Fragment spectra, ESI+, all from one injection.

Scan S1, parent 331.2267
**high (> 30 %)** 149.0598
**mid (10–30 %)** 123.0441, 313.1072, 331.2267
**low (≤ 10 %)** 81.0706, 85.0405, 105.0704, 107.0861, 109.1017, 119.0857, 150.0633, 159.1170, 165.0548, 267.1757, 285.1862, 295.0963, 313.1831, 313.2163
Composition C21H31O3+; not identified further. RT 2.9 min.
Peak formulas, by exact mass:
  m/z 81.0706 C6H9+
  m/z 105.0704 C8H9+
  m/z 107.0861 C8H11+
  m/z 109.1017 C8H13+
  m/z 119.0857 C9H11+
  m/z 123.0441 C7H7O2+
  m/z 149.0598 C9H9O2+
  m/z 159.1170 C12H15+
  m/z 165.0548 C9H9O3+
  m/z 267.1757 C19H23O+ (loss of C2H8O2)
  m/z 285.1862 C19H25O2+ (loss of C2H6O)
  m/z 313.2163 C21H29O2+ (loss of H2O)
  m/z 331.2267 C21H31O3+ (precursor)

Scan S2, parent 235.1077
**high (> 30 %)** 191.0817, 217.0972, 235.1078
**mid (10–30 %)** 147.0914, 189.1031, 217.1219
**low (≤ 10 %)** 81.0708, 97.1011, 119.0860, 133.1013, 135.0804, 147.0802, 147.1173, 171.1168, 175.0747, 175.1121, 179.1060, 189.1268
Ion C12H15N2O3+, likely [M+H]+ of C12H14N2O3; structure open. RT 2.9 min.
Peak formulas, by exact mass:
  m/z 81.0708 C6H9+
  m/z 119.0860 C9H11+
  m/z 133.1013 C10H13+
  m/z 135.0804 C9H11O+
  m/z 147.0802 C10H11O+ (loss of C2H4N2O2)
  m/z 147.0914 C9H11N2+ (loss of C3H4O3)
  m/z 147.1173 C11H15+ (loss of CN2O3)
  m/z 175.0747 C11H11O2+ (loss of CH4N2O)
  m/z 179.1060 C11H15O2+ (loss of CN2O)
  m/z 189.1031 C11H13N2O+ (loss of CH2O2)
  m/z 191.0817 C10H11N2O2+ (loss of C2H4O)
  m/z 217.0972 C12H13N2O2+ (loss of H2O)
  m/z 235.1078 C12H15N2O3+ (precursor)
Chance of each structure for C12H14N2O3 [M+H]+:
  0.29 4-(2-hydroxyethyl)-6,7-dimethyl-1H-quinoxaline-2,3-dione, Cc1cc2[nH]c(=O)c(=O)n(CCO)c2cc1C
  0.71 something else

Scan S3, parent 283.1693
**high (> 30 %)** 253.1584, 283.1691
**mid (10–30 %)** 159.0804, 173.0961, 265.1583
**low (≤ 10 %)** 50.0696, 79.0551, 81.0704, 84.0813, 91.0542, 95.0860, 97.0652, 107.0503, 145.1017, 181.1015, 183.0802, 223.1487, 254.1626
Composition C19H23O2+; not identified further. RT 2.8 min.
Peak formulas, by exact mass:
  m/z 79.0551 C6H7+
  m/z 81.0704 C6H9+
  m/z 91.0542 C7H7+
  m/z 95.0860 C7H11+
  m/z 97.0652 C6H9O+
  m/z 107.0503 C7H7O+
  m/z 145.1017 C11H13+
  m/z 159.0804 C11H11O+
  m/z 173.0961 C12H13O+
  m/z 181.1015 C14H13+
  m/z 183.0802 C13H11O+
  m/z 223.1487 C17H19+ (loss of C2H4O2)
  m/z 253.1584 C18H21O+ (loss of CH2O)
  m/z 265.1583 C19H21O+ (loss of H2O)
  m/z 283.1691 C19H23O2+ (precursor)

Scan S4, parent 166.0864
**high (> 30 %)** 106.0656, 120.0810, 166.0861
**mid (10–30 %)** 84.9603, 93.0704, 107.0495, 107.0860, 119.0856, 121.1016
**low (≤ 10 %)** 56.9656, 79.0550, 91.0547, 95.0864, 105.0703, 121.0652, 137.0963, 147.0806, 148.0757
Composition C9H12NO2+; not identified further. RT 3.0 min.
Peak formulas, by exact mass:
  m/z 79.0550 C6H7+ (loss of C3H5NO2)
  m/z 91.0547 C7H7+ (loss of C2H5NO2)
  m/z 93.0704 C7H9+ (loss of C2H3NO2)
  m/z 95.0864 C7H11+ (loss of C2HNO2)
  m/z 105.0703 C8H9+ (loss of CH3NO2)
  m/z 106.0656 C7H8N+ (loss of C2H4O2)
  m/z 107.0495 C7H7O+ (loss of C2H5NO)
  m/z 107.0860 C8H11+ (loss of CHNO2)
  m/z 120.0810 C8H10N+ (loss of CH2O2)
  m/z 121.0652 C8H9O+ (loss of CH3NO)
  m/z 148.0757 C9H10NO+ (loss of H2O)
  m/z 166.0861 C9H12NO2+ (precursor)

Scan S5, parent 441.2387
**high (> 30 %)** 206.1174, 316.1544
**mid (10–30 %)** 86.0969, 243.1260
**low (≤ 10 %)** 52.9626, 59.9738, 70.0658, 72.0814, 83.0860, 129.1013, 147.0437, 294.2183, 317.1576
Unknown. RT 2.9 min.

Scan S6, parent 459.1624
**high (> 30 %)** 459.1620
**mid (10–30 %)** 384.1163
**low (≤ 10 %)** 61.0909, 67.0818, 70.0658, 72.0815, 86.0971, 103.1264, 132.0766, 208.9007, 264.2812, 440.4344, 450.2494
No confident match or formula. RT 3.0 min.

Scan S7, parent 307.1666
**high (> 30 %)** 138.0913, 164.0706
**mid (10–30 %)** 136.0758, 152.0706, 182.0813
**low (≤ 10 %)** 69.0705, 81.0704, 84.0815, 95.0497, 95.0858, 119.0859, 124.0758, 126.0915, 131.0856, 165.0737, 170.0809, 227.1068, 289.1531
Composition C16H23N2O4+; not identified further. RT 3.0 min.
Peak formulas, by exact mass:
  m/z 124.0758 C7H10NO+
  m/z 126.0915 C7H12NO+
  m/z 136.0758 C8H10NO+
  m/z 138.0913 C8H12NO+
  m/z 152.0706 C8H10NO2+
  m/z 164.0706 C9H10NO2+
  m/z 170.0809 C8H12NO3+
  m/z 182.0813 C9H12NO3+

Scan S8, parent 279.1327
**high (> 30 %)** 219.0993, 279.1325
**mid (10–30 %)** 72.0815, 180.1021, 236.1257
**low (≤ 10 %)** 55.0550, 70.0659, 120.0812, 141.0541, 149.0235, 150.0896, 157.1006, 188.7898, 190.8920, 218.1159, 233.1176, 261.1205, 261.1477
Unassigned. RT 2.9 min.

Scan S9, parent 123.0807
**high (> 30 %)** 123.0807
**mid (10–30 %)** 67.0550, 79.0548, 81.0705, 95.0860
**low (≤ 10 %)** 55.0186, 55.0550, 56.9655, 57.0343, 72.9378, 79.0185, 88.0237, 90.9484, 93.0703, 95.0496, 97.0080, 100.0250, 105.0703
Composition C8H11O+; not identified further. RT 3.0 min.
Peak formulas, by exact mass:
  m/z 55.0186 C3H3O+ (loss of C5H8)
  m/z 55.0550 C4H7+ (loss of C4H4O)
  m/z 57.0343 C3H5O+ (loss of C5H6)
  m/z 67.0550 C5H7+ (loss of C3H4O)
  m/z 79.0185 C5H3O+ (loss of C3H8)
  m/z 79.0548 C6H7+ (loss of C2H4O)
  m/z 81.0705 C6H9+ (loss of C2H2O)
  m/z 93.0703 C7H9+ (loss of CH2O)
  m/z 95.0496 C6H7O+ (loss of C2H4)
  m/z 95.0860 C7H11+ (loss of CO)
  m/z 105.0703 C8H9+ (loss of H2O)
  m/z 123.0807 C8H11O+ (precursor)

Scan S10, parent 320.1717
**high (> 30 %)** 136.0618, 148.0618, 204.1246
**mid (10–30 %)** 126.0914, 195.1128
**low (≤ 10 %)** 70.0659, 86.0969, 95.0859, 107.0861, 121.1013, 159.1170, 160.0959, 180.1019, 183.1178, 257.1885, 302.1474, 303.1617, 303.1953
Ion C15H22N5O3+, likely [M+H]+ of C15H21N5O3; structure open. RT 3.0 min.
Peak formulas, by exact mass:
  m/z 70.0659 C4H8N+
  m/z 86.0969 C5H12N+
  m/z 95.0859 C7H11+
  m/z 107.0861 C8H11+
  m/z 121.1013 C9H13+
  m/z 126.0914 C7H12NO+
  m/z 136.0618 C5H6N5+
  m/z 148.0618 C6H6N5+
  m/z 159.1170 C12H15+
  m/z 180.1019 C10H14NO2+
  m/z 195.1128 C10H15N2O2+
  m/z 204.1246 C10H14N5+
Chance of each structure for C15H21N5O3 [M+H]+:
  0.28 CC(C)=CCNc1ncnc2c1ncn2C1CC(O)C(CO)O1
  0.03 5  -Deoxy-deoxyzeatin riboside, CC(C)=CCNc1ncnc2c1ncn2C1OC(C)C(O)C1O
  0.69 something else

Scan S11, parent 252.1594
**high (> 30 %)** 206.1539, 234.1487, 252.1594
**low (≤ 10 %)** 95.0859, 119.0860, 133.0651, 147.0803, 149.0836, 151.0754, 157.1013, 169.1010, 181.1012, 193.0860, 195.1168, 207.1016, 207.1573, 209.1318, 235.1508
Ion C14H22NO3+, likely [M+H]+ of C14H21NO3; structure open. RT 3.0 min.
Peak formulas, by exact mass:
  m/z 133.0651 C9H9O+
  m/z 193.0860 C11H13O3+ (loss of C3H9N)
  m/z 206.1539 C13H20NO+ (loss of CH2O2)
  m/z 207.1016 C12H15O3+ (loss of C2H7N)
  m/z 234.1487 C14H20NO2+ (loss of H2O)
  m/z 252.1594 C14H22NO3+ (precursor)
Chance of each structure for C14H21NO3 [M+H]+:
  0.10 CC(C)CC(NCCc1ccc(O)cc1)C(=O)O
  0.06 8-(5-hydroxy-6-methyl-2-pyridinyl)octanoic acid, Cc1nc(CCCCCCCC(=O)O)ccc1O
  0.05 2-[(2-hydroxy-2-phenylethyl)amino]-4-methylpentanoic acid, CC(C)CC(NCC(O)c1ccccc1)C(=O)O
  0.79 something else

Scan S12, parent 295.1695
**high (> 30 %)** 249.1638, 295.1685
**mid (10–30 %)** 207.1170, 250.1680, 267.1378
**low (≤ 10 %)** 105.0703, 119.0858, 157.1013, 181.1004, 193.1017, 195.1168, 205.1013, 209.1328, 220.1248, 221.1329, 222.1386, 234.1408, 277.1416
Composition C20H23O2+; not identified further. RT 2.9 min.
Peak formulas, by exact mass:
  m/z 119.0858 C9H11+
  m/z 193.1017 C15H13+
  m/z 207.1170 C16H15+ (loss of C4H8O2)
  m/z 209.1328 C16H17+ (loss of C4H6O2)
  m/z 221.1329 C17H17+ (loss of C3H6O2)
  m/z 249.1638 C19H21+ (loss of CH2O2)
  m/z 267.1378 C18H19O2+ (loss of C2H4)
  m/z 295.1685 C20H23O2+ (precursor)

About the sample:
Source: Rattus norvegicus
Instrument: Q Exactive
This injection: strain: Sprague Dawley; method: C18 reverse phase, positive mode, Q Exactive; extract: methanol-water methanol-water (1:1); latitude and longitude as deposited: 42.06 N, 87.67 W; time: time point 2; treatment: prebiotic diet (GOS and polydextrose); material: feces
Title: ONR Primary - Stool and Plasma
Keywords: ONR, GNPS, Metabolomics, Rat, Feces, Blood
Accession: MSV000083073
